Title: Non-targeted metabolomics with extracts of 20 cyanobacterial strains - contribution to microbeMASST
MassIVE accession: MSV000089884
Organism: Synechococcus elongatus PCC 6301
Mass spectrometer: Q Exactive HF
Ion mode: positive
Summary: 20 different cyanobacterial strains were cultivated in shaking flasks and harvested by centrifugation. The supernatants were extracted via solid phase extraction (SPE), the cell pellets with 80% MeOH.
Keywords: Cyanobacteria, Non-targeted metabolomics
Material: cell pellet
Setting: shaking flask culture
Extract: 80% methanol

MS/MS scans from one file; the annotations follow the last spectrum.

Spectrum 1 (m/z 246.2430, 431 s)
strong (>30%): 246.2428 [C14H32NO2+ (precursor)]
medium (5-30%): 70.0657 88.0762 106.0868 228.2331 [C14H30NO+ (loss of H2O)]
weak (<5%): 57.0706 [C4H9+] 71.0865 [C5H11+] 102.0913 237.8427
Spectrum 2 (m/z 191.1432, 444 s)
strong (>30%): 109.1015 [C8H13+ (loss of C5H6O)] 135.0805 [C9H11O+ (loss of C4H8)] 173.1321 [C13H17+ (loss of H2O)] 191.1433 [C13H19O+ (precursor)]
medium (5-30%): 67.0549 [C5H7+] 71.0496 [C4H7O+] 79.0544 [C6H7+] 81.0709 [C6H9+] 93.0703 [C7H9+ (loss of C6H10O)] 95.0491 [C6H7O+ (loss of C7H12)] 95.0861 [C7H11+ (loss of C6H8O)] 105.0703 [C8H9+ (loss of C5H10O)] 107.0858 [C8H11+ (loss of C5H8O)] 109.0578 109.0651 [C7H9O+ (loss of C6H10)] 121.1013 [C9H13+ (loss of C4H6O)] 123.0808 [C8H11O+ (loss of C5H8)] 131.0856 [C10H11+ (loss of C3H8O)] 133.1012 [C10H13+ (loss of C3H6O)] 139.9826 145.1016 [C11H13+ (loss of C2H6O)] 148.0893 149.0957 [C10H13O+ (loss of C3H6)] 149.1332 [C11H17+ (loss of C2H2O)] 150.1021 167.9773
weak (<5%): 66.0452
Spectrum 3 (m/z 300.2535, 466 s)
strong (>30%): 140.1071 [C8H14NO+] 172.1334 [C9H18NO2+]
medium (5-30%): 95.0859 [C7H11+] 97.1015 [C7H13+] 123.0802 [C8H11O+]
weak (<5%): 224.8272 262.0902
Spectrum 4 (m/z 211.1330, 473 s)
strong (>30%): 123.0807 [C8H11O+ (loss of C4H8O2)] 153.0911 [C9H13O2+ (loss of C3H6O)] 211.1328 [C12H19O3+ (precursor)]
medium (5-30%): 71.0499 [C4H7O+] 111.0444 [C6H7O2+] 125.0962 [C8H13O+ (loss of C4H6O2)] 151.1119 [C10H15O+ (loss of C2H4O2)] 165.1276 [C11H17O+ (loss of CH2O2)] 193.1221 [C12H17O2+ (loss of H2O)]
weak (<5%): 95.0858 [C7H11+] 107.0856 [C8H11+] 113.0601 [C6H9O2+ (loss of C6H10O)] 127.0755 [C7H11O2+ (loss of C5H8O)] 141.0909 [C8H13O2+ (loss of C4H6O)] 169.1222
Spectrum 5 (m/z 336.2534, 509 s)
strong (>30%): 142.1590 [C9H20N+] 147.0805 [C10H11O+] 172.1697 [C10H22NO+] 191.1067 [C12H15O2+]
medium (5-30%): 130.1229 [C7H16NO+]
weak (<5%): 88.0762 100.1128 [C6H14N+] 224.2521
Spectrum 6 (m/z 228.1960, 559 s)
strong (>30%): 67.0549 [C5H7+] 81.0704 [C6H9+] 83.0860 [C6H11+] 95.0860 [C7H11+] 109.1015 [C8H13+]
medium (5-30%): 55.0549 [C4H7+] 57.0705 [C4H9+] 60.0450 [C2H6NO+] 69.0704 [C5H9+] 71.0861 [C5H11+] 93.0703 [C7H9+] 97.1017 [C7H13+] 111.0811 [C7H11O+] 119.0854 [C9H11+] 121.1019 [C9H13+] 123.1162 133.1012 [C10H13+ (loss of C3H13NO2)] 147.1162 175.1484 [C13H19+ (loss of 2 H2O + NH3)] 193.1592 [C13H21O+ (loss of H2O + NH3)] 210.1854 [C13H24NO+ (loss of H2O)]
weak (<5%): 50.9152 71.0498 72.0451 [C3H6NO+] 105.0698 [C8H9+] 137.0961 151.1490 [C11H19+ (loss of C2H7NO2)] 169.1121
Spectrum 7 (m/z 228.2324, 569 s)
strong (>30%): 228.2323 [C14H30NO+ (precursor)]
medium (5-30%): 55.0549 [C4H7+] 57.0706 [C4H9+] 67.0547 [C5H7+] 69.0705 [C5H9+] 81.0706 [C6H9+] 83.0858 [C6H11+] 95.0861 [C7H11+] 97.1016 [C7H13+] 109.1014 [C8H13+] 175.1484
weak (<5%): 51.0613 60.0450 [C2H6NO+] 99.0112 116.1076 [C6H14NO+]
Spectrum 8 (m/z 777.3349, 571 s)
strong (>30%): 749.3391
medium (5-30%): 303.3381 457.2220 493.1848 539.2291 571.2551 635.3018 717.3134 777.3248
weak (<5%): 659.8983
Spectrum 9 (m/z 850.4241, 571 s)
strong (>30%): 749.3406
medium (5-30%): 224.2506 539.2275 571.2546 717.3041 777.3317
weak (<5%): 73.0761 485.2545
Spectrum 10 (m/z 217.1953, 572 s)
strong (>30%): 119.0860 [C9H11+ (loss of C7H14)] 133.1013 [C10H13+ (loss of C6H12)] 135.1171 [C10H15+ (loss of C6H10)] 161.1328 [C12H17+ (loss of C4H8)] 217.1950 [C16H25+ (precursor)]
medium (5-30%): 55.0549 [C4H7+] 57.0706 [C4H9+] 67.0548 [C5H7+] 69.0706 [C5H9+] 79.0547 [C6H7+] 81.0705 [C6H9+] 91.0549 [C7H7+] 93.0705 [C7H9+] 95.0861 [C7H11+] 105.0703 [C8H9+] 107.0859 [C8H11+] 109.1015 [C8H13+] 121.1012 [C9H13+ (loss of C7H12)] 123.1169 [C9H15+ (loss of C7H10)] 135.0806 147.1172 [C11H15+ (loss of C5H10)] 155.0702 175.1481 [C13H19+ (loss of C3H6)] 189.1645 [C14H21+ (loss of C2H4)] 194.9428
weak (<5%): 98.0604 173.0817
Spectrum 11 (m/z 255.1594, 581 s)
strong (>30%): 195.1381 [C12H19O2+ (loss of C2H4O2)]
medium (5-30%): 57.0705 [C4H9+] 83.0859 [C6H11+] 95.0857 [C7H11+] 107.0858 [C8H11+] 109.1015 [C8H13+] 125.0963 [C8H13O+] 135.0805 [C9H11O+] 137.0961 [C9H13O+] 139.0752 [C8H11O2+] 149.1326 [C11H17+] 151.1476 [C11H19+] 167.1436 [C11H19O+ (loss of C3H4O3)] 191.1427
weak (<5%): 106.9733
Spectrum 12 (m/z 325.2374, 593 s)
strong (>30%): 55.0185 [C3H3O+] 55.0550 [C4H7+] 81.0704 [C6H9+] 125.0962 [C8H13O+]
medium (5-30%): 57.0341 [C3H5O+] 57.0705 [C4H9+] 67.0549 [C5H7+] 69.0706 [C5H9+] 79.0548 [C6H7+] 83.0496 [C5H7O+] 83.0861 [C6H11+] 85.1017 [C6H13+] 93.0703 [C7H9+] 95.0860 [C7H11+] 97.1016 [C7H13+] 107.0858 [C8H11+] 109.1014 [C8H13+] 111.0807 [C7H11O+] 113.0963 [C7H13O+] 121.1016 [C9H13+] 123.1170 [C9H15+] 135.1168 [C10H15+] 141.1277 [C9H17O+] 149.1323 [C11H17+] 153.1276 [C10H17O+] 155.1071 [C9H15O2+] 205.1949 [C15H25+] 216.9089 223.2054 [C15H27O+] 233.1898 [C16H25O+ (loss of C3H8O3)] 251.2013 [C16H27O2+ (loss of C3H6O2)] 325.2380 [C19H33O4+ (precursor)]
weak (<5%): 71.0498 [C4H7O+] 97.0654 [C6H9O+] 119.0857 145.1008 [C11H13+]
Spectrum 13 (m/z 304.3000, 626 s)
strong (>30%): 58.0658 [C3H8N+] 91.0547 [C7H7+] 212.2375 [C14H30N+ (loss of C7H8)] 304.2999 [C21H38N+ (precursor)]
weak (<5%): 224.2598
Spectrum 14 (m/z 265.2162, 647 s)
strong (>30%): 67.0549 [C5H7+] 79.0548 [C6H7+] 81.0704 [C6H9+] 93.0703 [C7H9+] 95.0860 [C7H11+] 107.0859 [C8H11+] 109.1014 [C8H13+] 121.1014 [C9H13+] 135.1168 [C10H15+] 149.0962 [C10H13O+] 149.1326 [C11H17+] 191.1794 [C14H23+ (loss of C3H6O2)]
medium (5-30%): 55.0549 [C4H7+] 57.0706 [C4H9+] 69.0706 [C5H9+] 71.0861 [C5H11+] 83.0860 [C6H11+] 85.0652 [C5H9O+] 91.0548 [C7H7+] 105.0703 [C8H9+] 117.0702 [C9H9+] 119.0859 [C9H11+] 123.1169 [C9H15+] 131.0857 [C10H11+] 133.1012 [C10H13+] 135.0806 [C9H11O+] 137.0961 [C9H13O+] 137.1324 [C10H17+] 145.1013 [C11H13+] 159.1170 163.1116 [C11H15O+] 173.1327 205.1950 [C15H25+ (loss of C2H4O2)] 215.1791 233.1896 265.2162 [C17H29O2+ (precursor)]
Spectrum 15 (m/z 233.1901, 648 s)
strong (>30%): 93.0702 [C7H9+] 215.1795 [C16H23+ (loss of H2O)] 233.1898 [C16H25O+ (precursor)]
medium (5-30%): 57.0705 [C4H9+] 67.0549 [C5H7+] 69.0207 71.0723 79.0547 [C6H7+] 81.0705 [C6H9+] 91.0549 [C7H7+] 95.0862 [C7H11+] 97.0649 [C6H9O+] 105.0704 [C8H9+] 107.0858 [C8H11+] 117.0702 [C9H9+] 119.0857 [C9H11+] 121.1012 [C9H13+] 131.0849 133.1014 [C10H13+] 135.0808 [C9H11O+ (loss of C7H14)] 135.1174 [C10H15+ (loss of C6H10O)] 145.1018 [C11H13+ (loss of C5H12O)] 147.1169 [C11H15+ (loss of C5H10O)] 148.8445 149.0962 [C10H13O+ (loss of C6H12)] 149.1326 [C11H17+ (loss of C5H8O)] 150.0961 159.1171 [C12H15+ (loss of C4H10O)] 173.1328 [C13H17+ (loss of C3H8O)] 175.1483 [C13H19+ (loss of C3H6O)] 187.1479 [C14H19+ (loss of C2H6O)] 189.1630 191.1790 201.1155 212.9509
Spectrum 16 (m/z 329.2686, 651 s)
strong (>30%): 55.0549 [C4H7+] 57.0706 [C4H9+] 67.0549 [C5H7+] 69.0705 [C5H9+] 81.0704 [C6H9+] 83.0861 [C6H11+] 93.0704 [C7H9+] 95.0861 [C7H11+] 97.0652 [C6H9O+] 97.1017 [C7H13+] 107.0858 [C8H11+] 121.1014 [C9H13+] 135.1169 [C10H15+] 149.1327 [C11H17+] 219.2105 [C16H27+]
medium (5-30%): 57.0343 [C3H5O+] 71.0861 [C5H11+] 79.0548 [C6H7+] 85.1016 [C6H13+] 98.9844 109.1016 [C8H13+] 111.0809 [C7H11O+] 111.1168 [C8H15+] 123.1171 [C9H15+] 125.0961 [C8H13O+] 137.1324 [C10H17+] 139.1115 [C9H15O+] 151.1478 [C11H19+] 153.1273 [C10H17O+] 163.1479 [C12H19+] 177.1640 [C13H21+] 237.2211 [C16H29O+ (loss of C3H8O3)] 311.2572
weak (<5%): 85.0653 [C5H9O+] 99.0807 [C6H11O+] 141.1270
Spectrum 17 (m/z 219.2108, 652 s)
strong (>30%): 67.0549 [C5H7+] 79.0549 [C6H7+] 81.0705 [C6H9+] 93.0704 [C7H9+] 95.0860 [C7H11+] 107.0859 [C8H11+] 121.1014 [C9H13+ (loss of C7H14)] 135.1170 [C10H15+ (loss of C6H12)] 219.2106 [C16H27+ (precursor)]
medium (5-30%): 55.0550 [C4H7+] 57.0705 [C4H9+] 69.0705 [C5H9+] 83.0860 [C6H11+] 109.1014 [C8H13+] 123.1169 [C9H15+ (loss of C7H12)] 137.1328 [C10H17+ (loss of C6H10)] 149.1330 [C11H17+ (loss of C5H10)] 163.1484 [C12H19+ (loss of C4H8)] 177.1636 [C13H21+ (loss of C3H6)] 203.1431
weak (<5%): 91.0546 141.0013 201.1628
Spectrum 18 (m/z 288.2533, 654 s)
strong (>30%): 88.0762 [C4H10NO+] 106.0866 [C4H12NO2+]
medium (5-30%): 57.0706 [C4H9+] 70.0658 [C4H8N+] 227.2005 [C14H27O2+ (loss of C2H7NO)]
weak (<5%): 270.2425 288.2535 [C16H34NO3+ (precursor)]

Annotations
1 (246.2430): Ion formula C14H32NO2+; adduct and structure open.
2 (191.1432): Ion formula C13H19O+; adduct and structure open. Estimated probability 1.00.
Structure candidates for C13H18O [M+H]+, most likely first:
  4-(2,6,6-trimethylcyclohex-2-en-1-ylidene)but-3-en-2-one, CC(=O)C=C=C1C(C)=CCCC1(C)C: 0.21
  4-(6,6-dimethyl-2-bicyclo[3.1.1]hept-2-enyl)but-3-en-2-one, CC(=O)C=CC1=CCC2CC1C2(C)C: 0.08
  none of these: 0.71
3 (300.2535): Ion formula C17H34NO3+; adduct and structure open.
4 (211.1330): Ion formula C12H19O3+; adduct and structure open.
5 (336.2534): Ion formula C20H34NO3+; adduct and structure open.
6 (228.1960): Ion formula C13H26NO2+; adduct and structure open. Estimated probability 1.00.
7 (228.2324): Likely formula C14H29NO ([M+H]+, ion C14H30NO+).
8 (777.3349): Unassigned.
9 (850.4241): Unassigned.
10 (217.1953): Ion formula C16H25+; adduct and structure open.
11 (255.1594): Likely formula C14H22O4 ([M+H]+, ion C14H23O4+).
12 (325.2374): Ion formula C19H33O4+; adduct and structure open. Estimated probability 0.99.
13 (304.3000): [M]+ of C21H38N: Benzododecinium, CCCCCCCCCCCC[N+](C)(C)Cc1ccccc1, or an isomer much like it. Likely class: Benzene and substituted derivatives. Estimated probability 0.97.
Structure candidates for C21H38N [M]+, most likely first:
  Benzododecinium, CCCCCCCCCCCC[N+](C)(C)Cc1ccccc1: 0.97
  none of these: 0.03
14 (265.2162): Ion formula C17H29O2+; adduct and structure open. Likely class: Fatty Acyls. Estimated probability 1.00.
15 (233.1901): Ion formula C16H25O+; adduct and structure open. Estimated probability 1.00.
16 (329.2686): [M+H]+ of MG 16:1, C19H36O4. Estimated probability 0.98.
17 (219.2108): Ion formula C16H27+; adduct and structure open. Estimated probability 1.00. May be an in-source fragment of 16.
18 (288.2533): [M+H]+, C16H33NO3, C(CCCCC)CCCCCC(=O)N(CCO)CCO, Lauryl diethanolamide [level 2] Chain isomers are possible. Compound class: Fatty Acyls.
